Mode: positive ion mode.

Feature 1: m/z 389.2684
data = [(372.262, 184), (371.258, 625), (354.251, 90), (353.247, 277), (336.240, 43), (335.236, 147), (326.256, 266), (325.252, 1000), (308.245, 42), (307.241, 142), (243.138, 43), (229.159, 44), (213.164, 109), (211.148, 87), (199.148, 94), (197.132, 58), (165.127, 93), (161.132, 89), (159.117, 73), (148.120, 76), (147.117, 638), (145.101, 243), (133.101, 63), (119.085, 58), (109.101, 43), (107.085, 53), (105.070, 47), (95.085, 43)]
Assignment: Composition C24H37O4+; not identified further. Likely class: Steroids and steroid derivatives. (p = 1.00). Eluted at 4.8 min.
Fragment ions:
95.085 C7H11+
105.070 C8H9+
107.085 C8H11+
109.101 C8H13+
119.085 C9H11+
133.101 C10H13+
145.101 C11H13+
147.117 C11H15+
159.117 C12H15+
161.132 C12H17+
165.127 C11H17O+
197.132 C15H17+
199.148 C15H19+
211.148 C16H19+
213.164 C16H21+
229.159 C16H21O+
243.138 C16H19O2+
307.241 C23H31+ loss of CH6O4
325.252 C23H33O+ loss of CH2O2 + H2O
335.236 C24H31O+ loss of 3 H2O
353.247 C24H33O2+ loss of 2 H2O
371.258 C24H35O3+ loss of H2O

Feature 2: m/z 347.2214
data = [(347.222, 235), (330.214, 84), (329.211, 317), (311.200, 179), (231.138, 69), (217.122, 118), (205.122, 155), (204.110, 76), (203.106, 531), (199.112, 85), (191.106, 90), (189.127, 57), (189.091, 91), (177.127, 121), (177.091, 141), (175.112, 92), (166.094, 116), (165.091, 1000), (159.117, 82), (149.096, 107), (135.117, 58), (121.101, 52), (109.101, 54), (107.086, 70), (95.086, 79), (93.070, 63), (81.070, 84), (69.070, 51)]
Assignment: Likely formula C21H30O4 ([M+H]+, ion C21H31O4+). (p = 0.96). Eluted at 4.8 min.
Structure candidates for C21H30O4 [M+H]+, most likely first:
Cc1c(C)c2c(c(C)c1O)C=CC(C)(CCCC(C)CCC(=O)O)O2 (in silico), p=0.13
other, p=0.87
Fragment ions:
69.070 C5H9+
81.070 C6H9+
93.070 C7H9+
95.086 C7H11+
107.086 C8H11+
109.101 C8H13+
121.101 C9H13+
135.117 C10H15+
149.096 C10H13O+
159.117 C12H15+
165.091 C10H13O2+
175.112 C12H15O+
177.091 C11H13O2+
177.127 C12H17O+
189.091 C12H13O2+
189.127 C13H17O+
191.106 C12H15O2+
199.112 C14H15O+
203.106 C13H15O2+
205.122 C13H17O2+
217.122 C14H17O2+
231.138 C15H19O2+
311.200 C21H27O2+ loss of 2 H2O
329.211 C21H29O3+ loss of H2O
347.222 C21H31O4+ (precursor)

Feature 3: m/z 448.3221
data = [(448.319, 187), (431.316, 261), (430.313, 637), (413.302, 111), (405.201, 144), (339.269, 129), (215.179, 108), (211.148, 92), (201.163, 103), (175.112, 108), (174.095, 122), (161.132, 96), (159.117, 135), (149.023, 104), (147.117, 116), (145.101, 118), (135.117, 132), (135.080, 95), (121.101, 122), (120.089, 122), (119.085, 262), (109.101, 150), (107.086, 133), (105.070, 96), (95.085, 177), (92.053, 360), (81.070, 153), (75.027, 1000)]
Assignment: Precursor ion composition C27H46NO2S+; no structure assigned. Eluted at 4.9 min.
Fragment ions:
75.027 C3H7S+
81.070 C6H9+
92.053 C3H10NS+
95.085 C7H11+
105.070 C8H9+
107.086 C8H11+
109.101 C8H13+
119.085 C9H11+
121.101 C9H13+
135.080 C9H11O+
135.117 C10H15+
145.101 C11H13+
147.117 C11H15+
159.117 C12H15+
161.132 C12H17+
174.095 C8H16NOS+
175.112 C12H15O+
201.163 C15H21+
211.148 C16H19+
215.179 C16H23+
339.269 C24H35O+
430.313 C27H44NOS+ loss of H2O
448.319 C27H46NO2S+ (precursor)

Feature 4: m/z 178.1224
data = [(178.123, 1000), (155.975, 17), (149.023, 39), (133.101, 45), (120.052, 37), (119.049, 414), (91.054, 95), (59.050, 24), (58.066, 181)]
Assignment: Composition C11H16NO+; not identified further. (p = 1.00). Eluted at 4.9 min.
Structure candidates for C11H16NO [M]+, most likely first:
(3-formylphenyl)methyl-trimethylazanium, C[N+](C)(C)Cc1cccc(C=O)c1, p=0.31
(2-formylphenyl)methyl-trimethylazanium, C[N+](C)(C)Cc1ccccc1C=O, p=0.27
trimethyl(phenacyl)azanium, C[N+](C)(C)CC(=O)c1ccccc1, p=0.16
(4-formylphenyl)methyl-trimethylazanium, C[N+](C)(C)Cc1ccc(C=O)cc1, p=0.04
other, p=0.22
Fragment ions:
58.066 C3H8N+
59.050 C3H7O+
91.054 C7H7+ loss of C4H9NO
119.049 C8H7O+ loss of C3H9N
133.101 C10H13+ loss of CH3NO
178.123 C11H16NO+ (precursor)

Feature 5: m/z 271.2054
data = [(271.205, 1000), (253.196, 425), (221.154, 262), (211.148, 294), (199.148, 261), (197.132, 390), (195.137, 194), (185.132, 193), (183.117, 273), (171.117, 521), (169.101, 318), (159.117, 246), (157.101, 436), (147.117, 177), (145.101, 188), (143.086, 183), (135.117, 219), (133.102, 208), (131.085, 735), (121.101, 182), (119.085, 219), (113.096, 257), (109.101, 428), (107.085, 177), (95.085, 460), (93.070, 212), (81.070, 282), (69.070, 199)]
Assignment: Composition C19H27O+; not identified further. Likely class: Prenol lipids. (p = 1.00). Eluted at 5.0 min.
Fragment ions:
69.070 C5H9+
81.070 C6H9+
93.070 C7H9+
95.085 C7H11+
107.085 C8H11+
109.101 C8H13+
113.096 C7H13O+
119.085 C9H11+
121.101 C9H13+
131.085 C10H11+
133.102 C10H13+
135.117 C10H15+
143.086 C11H11+
145.101 C11H13+
147.117 C11H15+
157.101 C12H13+
159.117 C12H15+
169.101 C13H13+
171.117 C13H15+
183.117 C14H15+ loss of C5H12O
185.132 C14H17+ loss of C5H10O
197.132 C15H17+ loss of C4H10O
199.148 C15H19+ loss of C4H8O
211.148 C16H19+ loss of C3H8O
253.196 C19H25+ loss of H2O
271.205 C19H27O+ (precursor)

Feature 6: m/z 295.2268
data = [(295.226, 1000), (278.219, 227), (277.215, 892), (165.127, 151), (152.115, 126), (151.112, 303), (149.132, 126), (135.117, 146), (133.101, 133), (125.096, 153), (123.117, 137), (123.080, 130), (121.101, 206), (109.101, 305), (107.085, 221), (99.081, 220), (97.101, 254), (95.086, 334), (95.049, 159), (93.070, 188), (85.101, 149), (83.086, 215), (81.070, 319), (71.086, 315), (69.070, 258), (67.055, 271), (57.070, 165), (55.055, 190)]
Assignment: Composition C18H31O3+; not identified further. (p = 1.00). Eluted at 5.1 min.
Fragment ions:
55.055 C4H7+
57.070 C4H9+
67.055 C5H7+
69.070 C5H9+
71.086 C5H11+
81.070 C6H9+
83.086 C6H11+
85.101 C6H13+
93.070 C7H9+
95.049 C6H7O+
95.086 C7H11+
97.101 C7H13+
99.081 C6H11O+
107.085 C8H11+
109.101 C8H13+
121.101 C9H13+
123.080 C8H11O+
123.117 C9H15+
125.096 C8H13O+
133.101 C10H13+
135.117 C10H15+
149.132 C11H17+
151.112 C10H15O+
165.127 C11H17O+
277.215 C18H29O2+ loss of H2O
295.226 C18H31O3+ (precursor)

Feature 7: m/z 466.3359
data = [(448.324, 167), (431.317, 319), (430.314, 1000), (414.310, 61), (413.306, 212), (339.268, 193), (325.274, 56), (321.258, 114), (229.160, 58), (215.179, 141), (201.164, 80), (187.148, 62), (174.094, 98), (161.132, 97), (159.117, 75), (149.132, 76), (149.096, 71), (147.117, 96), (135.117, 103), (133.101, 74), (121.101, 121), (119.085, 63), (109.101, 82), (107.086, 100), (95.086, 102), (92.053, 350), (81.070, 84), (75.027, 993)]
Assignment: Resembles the [M+H]+ spectrum of Met-HDCA (CSCCC(NC(=O)CCC(C)C1CCC2C3CC(O)C4CC(O)CCC4(C)C3CCC12C)C(=O)O, m/z 524.3404); the precursor differs by -C2H2O2. That gives C27H47NO3S ([M+H]+). Treat the relationship as a lead only. Eluted at 5.1 min.
Fragment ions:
75.027 C3H7S+
81.070 C6H9+
92.053 C3H10NS+
95.086 C7H11+
107.086 C8H11+
109.101 C8H13+
119.085 C9H11+
121.101 C9H13+
133.101 C10H13+
135.117 C10H15+
147.117 C11H15+
149.132 C11H17+
159.117 C12H15+
161.132 C12H17+
174.094 C8H16NOS+
187.148 C14H19+
201.164 C15H21+
215.179 C16H23+
229.160 C16H21O+
321.258 C24H33+
339.268 C24H35O+
430.314 C27H44NOS+ loss of 2 H2O
448.324 C27H46NO2S+ loss of H2O

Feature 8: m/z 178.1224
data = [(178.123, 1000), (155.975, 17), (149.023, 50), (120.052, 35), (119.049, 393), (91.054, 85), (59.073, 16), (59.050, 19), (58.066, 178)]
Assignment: Composition C11H16NO+; not identified further. (p = 1.00). Eluted at 5.1 min.
Structure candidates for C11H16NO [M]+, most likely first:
(3-formylphenyl)methyl-trimethylazanium, C[N+](C)(C)Cc1cccc(C=O)c1, p=0.31
(2-formylphenyl)methyl-trimethylazanium, C[N+](C)(C)Cc1ccccc1C=O, p=0.27
trimethyl(phenacyl)azanium, C[N+](C)(C)CC(=O)c1ccccc1, p=0.16
(4-formylphenyl)methyl-trimethylazanium, C[N+](C)(C)Cc1ccc(C=O)cc1, p=0.04
other, p=0.22
Fragment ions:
58.066 C3H8N+
59.050 C3H7O+
91.054 C7H7+ loss of C4H9NO
119.049 C8H7O+ loss of C3H9N
178.123 C11H16NO+ (precursor)

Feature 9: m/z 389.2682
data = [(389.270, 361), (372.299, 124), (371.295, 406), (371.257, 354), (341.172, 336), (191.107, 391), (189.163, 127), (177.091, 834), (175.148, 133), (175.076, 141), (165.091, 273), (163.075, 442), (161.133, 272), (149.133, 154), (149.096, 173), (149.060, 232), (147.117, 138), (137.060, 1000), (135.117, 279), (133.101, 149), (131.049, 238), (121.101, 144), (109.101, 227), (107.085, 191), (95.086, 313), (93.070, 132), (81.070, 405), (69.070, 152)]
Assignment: Composition C24H37O4+; not identified further. (p = 0.99). Eluted at 5.1 min.
Fragment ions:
69.070 C5H9+
81.070 C6H9+
93.070 C7H9+
95.086 C7H11+
107.085 C8H11+
109.101 C8H13+
121.101 C9H13+
131.049 C9H7O+
133.101 C10H13+
135.117 C10H15+
137.060 C8H9O2+
147.117 C11H15+
149.060 C9H9O2+
149.096 C10H13O+
149.133 C11H17+
161.133 C12H17+
163.075 C10H11O2+
165.091 C10H13O2+
175.076 C11H11O2+
175.148 C13H19+
177.091 C11H13O2+
189.163 C14H21+
191.107 C12H15O2+
371.257 C24H35O3+ loss of H2O
389.270 C24H37O4+ (precursor)

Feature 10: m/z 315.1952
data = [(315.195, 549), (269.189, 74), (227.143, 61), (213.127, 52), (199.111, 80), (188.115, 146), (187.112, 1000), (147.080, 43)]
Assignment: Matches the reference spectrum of 1,4a-dimethyl-9-oxo-7-propan-2-yl-3,4,10,10a-tetrahydro-2H-phenanthrene-1-carboxylic acid. Formula C20H26O3, ion [M+H]+, structure CC(C)c1ccc2c(c1)C(=O)CC1C(C)(C(=O)O)CCCC21C. Eluted at 5.1 min.
Fragment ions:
147.080 C10H11O+
187.112 C13H15O+
199.111 C14H15O+
213.127 C15H17O+
227.143 C16H19O+ loss of C4H8O2
269.189 C19H25O+ loss of CH2O2
315.195 C20H27O3+ (precursor)

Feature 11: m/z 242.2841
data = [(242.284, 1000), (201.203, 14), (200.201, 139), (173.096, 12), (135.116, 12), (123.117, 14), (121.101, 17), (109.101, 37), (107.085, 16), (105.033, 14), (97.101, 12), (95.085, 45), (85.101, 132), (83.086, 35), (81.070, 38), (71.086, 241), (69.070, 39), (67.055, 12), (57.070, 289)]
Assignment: Composition C16H36N+; not identified further. Likely class: Organonitrogen compounds. (p = 1.00). Eluted at 5.1 min.
Fragment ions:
57.070 C4H9+
69.070 C5H9+
71.086 C5H11+
83.086 C6H11+
85.101 C6H13+
97.101 C7H13+
242.284 C16H36N+ (precursor)

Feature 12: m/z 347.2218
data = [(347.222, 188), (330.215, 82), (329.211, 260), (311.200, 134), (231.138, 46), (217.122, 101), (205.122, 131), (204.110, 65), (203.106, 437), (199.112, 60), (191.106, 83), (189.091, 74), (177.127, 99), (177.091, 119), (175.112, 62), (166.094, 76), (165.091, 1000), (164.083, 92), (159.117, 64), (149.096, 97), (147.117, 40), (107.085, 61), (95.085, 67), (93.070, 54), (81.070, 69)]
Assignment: Likely formula C21H30O4 ([M+H]+, ion C21H31O4+). (p = 0.96). Eluted at 5.1 min.
Structure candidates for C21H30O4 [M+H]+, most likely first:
Cc1c(C)c2c(c(C)c1O)C=CC(C)(CCCC(C)CCC(=O)O)O2 (in silico), p=0.13
other, p=0.87
Fragment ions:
81.070 C6H9+
93.070 C7H9+
95.085 C7H11+
107.085 C8H11+
147.117 C11H15+
149.096 C10H13O+
159.117 C12H15+
165.091 C10H13O2+
175.112 C12H15O+
177.091 C11H13O2+
177.127 C12H17O+
189.091 C12H13O2+
191.106 C12H15O2+
199.112 C14H15O+
203.106 C13H15O2+
205.122 C13H17O2+
217.122 C14H17O2+
231.138 C15H19O2+
311.200 C21H27O2+ loss of 2 H2O
329.211 C21H29O3+ loss of H2O
347.222 C21H31O4+ (precursor)

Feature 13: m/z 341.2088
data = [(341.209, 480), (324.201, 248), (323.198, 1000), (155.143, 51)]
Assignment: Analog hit: 9-hydroxy-7-(2-hydroxypropan-2-yl)-1,4a-dimethyl-2,3,4,9,10,10a-hexahydrophenanthrene-1-carboxylic acid | CC(C)(O)c1ccc2c(c1)C(O)CC1C(C)(C(=O)O)CCCC21C | [M+Na]+ | delta -13.9793 | +H2 -O. Likely C20H30O3, observed as [M+Na]+. The scaffold is a hypothesis. Eluted at 5.2 min.
Fragment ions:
323.198 C20H28NaO2+ loss of H2O
341.209 C20H30NaO3+ (precursor)

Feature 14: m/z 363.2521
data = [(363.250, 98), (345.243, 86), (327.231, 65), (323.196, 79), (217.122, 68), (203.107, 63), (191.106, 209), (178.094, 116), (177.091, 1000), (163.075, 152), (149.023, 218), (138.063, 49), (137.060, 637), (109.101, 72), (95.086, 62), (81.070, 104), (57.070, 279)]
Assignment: Composition C22H35O4+; not identified further. (p = 1.00). Eluted at 5.3 min.
Fragment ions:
57.070 C4H9+
81.070 C6H9+
95.086 C7H11+
109.101 C8H13+
137.060 C8H9O2+
149.023 C8H5O3+
163.075 C10H11O2+
177.091 C11H13O2+
191.106 C12H15O2+
203.107 C13H15O2+
217.122 C14H17O2+
327.231 C22H31O2+ loss of 2 H2O
345.243 C22H33O3+ loss of H2O
363.250 C22H35O4+ (precursor)

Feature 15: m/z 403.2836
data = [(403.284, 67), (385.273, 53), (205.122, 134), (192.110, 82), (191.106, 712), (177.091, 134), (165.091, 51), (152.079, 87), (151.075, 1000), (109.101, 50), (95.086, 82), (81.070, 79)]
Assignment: Composition C25H39O4+; not identified further. (p = 1.00). Eluted at 5.3 min.
Fragment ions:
81.070 C6H9+
95.086 C7H11+
109.101 C8H13+
151.075 C9H11O2+
165.091 C10H13O2+
177.091 C11H13O2+
191.106 C12H15O2+
205.122 C13H17O2+
385.273 C25H37O3+ loss of H2O
403.284 C25H39O4+ (precursor)

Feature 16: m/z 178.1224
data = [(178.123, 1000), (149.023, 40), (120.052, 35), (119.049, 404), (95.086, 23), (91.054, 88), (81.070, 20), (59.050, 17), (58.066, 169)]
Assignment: Composition C11H16NO+; not identified further. (p = 1.00). Eluted at 5.3 min.
Structure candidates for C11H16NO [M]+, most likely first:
(3-formylphenyl)methyl-trimethylazanium, C[N+](C)(C)Cc1cccc(C=O)c1, p=0.31
(2-formylphenyl)methyl-trimethylazanium, C[N+](C)(C)Cc1ccccc1C=O, p=0.27
trimethyl(phenacyl)azanium, C[N+](C)(C)CC(=O)c1ccccc1, p=0.16
(4-formylphenyl)methyl-trimethylazanium, C[N+](C)(C)Cc1ccc(C=O)cc1, p=0.04
other, p=0.22
Fragment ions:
58.066 C3H8N+
59.050 C3H7O+
81.070 C6H9+ loss of C5H7NO
91.054 C7H7+ loss of C4H9NO
95.086 C7H11+ loss of C4H5NO
119.049 C8H7O+ loss of C3H9N
178.123 C11H16NO+ (precursor)

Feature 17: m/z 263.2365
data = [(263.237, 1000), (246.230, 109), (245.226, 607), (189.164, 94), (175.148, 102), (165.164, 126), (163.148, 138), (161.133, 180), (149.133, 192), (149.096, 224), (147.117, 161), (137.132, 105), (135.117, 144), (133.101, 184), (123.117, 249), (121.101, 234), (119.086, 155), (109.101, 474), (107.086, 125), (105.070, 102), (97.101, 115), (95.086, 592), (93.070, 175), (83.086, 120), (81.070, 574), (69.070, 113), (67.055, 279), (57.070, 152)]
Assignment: Composition C18H31O+; not identified further. Likely class: Fatty Acyls. (p = 1.00). Eluted at 5.3 min.
Fragment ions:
57.070 C4H9+
67.055 C5H7+
69.070 C5H9+
81.070 C6H9+
83.086 C6H11+
93.070 C7H9+
95.086 C7H11+
97.101 C7H13+
105.070 C8H9+
107.086 C8H11+
109.101 C8H13+
119.086 C9H11+
121.101 C9H13+
123.117 C9H15+
133.101 C10H13+
135.117 C10H15+
137.132 C10H17+
147.117 C11H15+
149.096 C10H13O+
149.133 C11H17+
161.133 C12H17+
163.148 C12H19+
165.164 C12H21+ loss of C6H10O
175.148 C13H19+ loss of C5H12O
189.164 C14H21+ loss of C4H10O
245.226 C18H29+ loss of H2O
263.237 C18H31O+ (precursor)

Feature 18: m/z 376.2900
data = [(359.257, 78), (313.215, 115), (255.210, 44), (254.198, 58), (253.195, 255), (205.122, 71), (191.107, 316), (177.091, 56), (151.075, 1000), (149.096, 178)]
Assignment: No annotation. Eluted at 5.3 min.

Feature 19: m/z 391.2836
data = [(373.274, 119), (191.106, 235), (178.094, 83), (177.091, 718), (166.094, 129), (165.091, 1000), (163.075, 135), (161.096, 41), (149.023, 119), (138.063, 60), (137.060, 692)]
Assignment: Composition C24H39O4+; not identified further. Another ion of the same compound would help confirm this. (p = 0.91). Eluted at 5.4 min.
Fragment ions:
137.060 C8H9O2+
149.023 C8H5O3+
161.096 C11H13O+
163.075 C10H11O2+
165.091 C10H13O2+
177.091 C11H13O2+
191.106 C12H15O2+
373.274 C24H37O3+ loss of H2O

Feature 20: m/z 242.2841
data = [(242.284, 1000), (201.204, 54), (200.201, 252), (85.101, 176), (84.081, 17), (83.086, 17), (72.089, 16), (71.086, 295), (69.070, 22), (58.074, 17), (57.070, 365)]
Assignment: Composition C16H36N+; not identified further. Likely class: Organonitrogen compounds. (p = 1.00). Eluted at 5.5 min.
Fragment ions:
57.070 C4H9+
69.070 C5H9+
71.086 C5H11+
83.086 C6H11+
85.101 C6H13+
242.284 C16H36N+ (precursor)

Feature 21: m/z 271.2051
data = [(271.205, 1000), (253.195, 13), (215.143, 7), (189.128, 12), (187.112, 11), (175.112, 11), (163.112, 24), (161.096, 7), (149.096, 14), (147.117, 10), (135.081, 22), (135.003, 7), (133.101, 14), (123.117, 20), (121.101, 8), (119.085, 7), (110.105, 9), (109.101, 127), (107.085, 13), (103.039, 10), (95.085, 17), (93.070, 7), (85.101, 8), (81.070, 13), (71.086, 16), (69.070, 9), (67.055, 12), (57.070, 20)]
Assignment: Composition C19H27O+; not identified further. (p = 1.00). Eluted at 5.5 min.
Fragment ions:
57.070 C4H9+
67.055 C5H7+
69.070 C5H9+
71.086 C5H11+
81.070 C6H9+
85.101 C6H13+
93.070 C7H9+
95.085 C7H11+
107.085 C8H11+
109.101 C8H13+
119.085 C9H11+
121.101 C9H13+
123.117 C9H15+
133.101 C10H13+
135.081 C9H11O+
147.117 C11H15+
149.096 C10H13O+
161.096 C11H13O+
163.112 C11H15O+
175.112 C12H15O+ loss of C7H12
187.112 C13H15O+ loss of C6H12
189.128 C13H17O+ loss of C6H10
215.143 C15H19O+ loss of C4H8
253.195 C19H25+ loss of H2O
271.205 C19H27O+ (precursor)

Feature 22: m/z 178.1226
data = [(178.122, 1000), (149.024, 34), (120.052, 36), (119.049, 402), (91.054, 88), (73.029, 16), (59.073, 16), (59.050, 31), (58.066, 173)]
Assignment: Composition C11H16NO+; not identified further. (p = 1.00). Eluted at 5.5 min.
Structure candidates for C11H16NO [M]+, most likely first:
(3-formylphenyl)methyl-trimethylazanium, C[N+](C)(C)Cc1cccc(C=O)c1, p=0.31
(2-formylphenyl)methyl-trimethylazanium, C[N+](C)(C)Cc1ccccc1C=O, p=0.27
trimethyl(phenacyl)azanium, C[N+](C)(C)CC(=O)c1ccccc1, p=0.16
(4-formylphenyl)methyl-trimethylazanium, C[N+](C)(C)Cc1ccc(C=O)cc1, p=0.04
other, p=0.22
Fragment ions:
58.066 C3H8N+
59.050 C3H7O+
91.054 C7H7+ loss of C4H9NO
119.049 C8H7O+ loss of C3H9N
178.122 C11H16NO+ (precursor)

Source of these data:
Organism: Rattus norvegicus
MS platform: Q Exactive
Material: feces
Data set: ONR RatStudy
